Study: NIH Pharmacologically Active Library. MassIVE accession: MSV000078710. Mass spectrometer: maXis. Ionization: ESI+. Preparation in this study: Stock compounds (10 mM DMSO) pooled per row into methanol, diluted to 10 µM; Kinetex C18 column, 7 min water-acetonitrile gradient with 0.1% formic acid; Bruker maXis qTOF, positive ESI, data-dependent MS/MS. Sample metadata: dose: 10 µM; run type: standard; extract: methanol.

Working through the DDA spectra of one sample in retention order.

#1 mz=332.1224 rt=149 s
intense: 131.064 [C5H11N2S+], 113.030, 154.056, 111.015, 175.974, 110.006 [C5H4NS+], 155.057 [C5H7N4O2+], 167.946, 254.170, 100.105.
What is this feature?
Best structure, with high confidence: nizatidine, CNC(=C[N+](=O)[O-])NCCSCc1csc(CN(C)C)n1 (C12H21N5O2S2, [M+H]+). Estimated probability 1.00.
Candidates for C12H21N5O2S2 [M+H]+, with the chance of each: nizatidine, CNC(=C[N+](=O)[O-])NCCSCc1csc(CN(C)C)n1 (100%) | none of these (0%)

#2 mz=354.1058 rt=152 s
moderate: 290.896, 225.144. intense: 254.075, 255.083, 89.108 [C4H13N2+], 280.048, 202.952, 164.965, 320.091.
Which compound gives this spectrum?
Best structure, with high confidence: nizatidine, CNC(=C[N+](=O)[O-])NCCSCc1csc(CN(C)C)n1 (C12H21N5O2S2, [M+Na]+). Another ion of the same compound would help confirm this. Estimated probability 0.92.

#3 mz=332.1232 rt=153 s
moderate: 186.024, 112.019, 142.989, 111.015, 271.109, 113.029. intense: 131.063 [C5H11N2S+], 154.056, 139.033 [C6H7N2S+], 155.063 [C7H11N2S+].
Which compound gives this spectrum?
Best structure, with high confidence: nizatidine, CNC(=C[N+](=O)[O-])NCCSCc1csc(CN(C)C)n1 (C12H21N5O2S2, [M+H]+). Estimated probability 1.00.
Candidates for C12H21N5O2S2 [M+H]+, with the chance of each: nizatidine, CNC(=C[N+](=O)[O-])NCCSCc1csc(CN(C)C)n1 (100%) | none of these (0%)
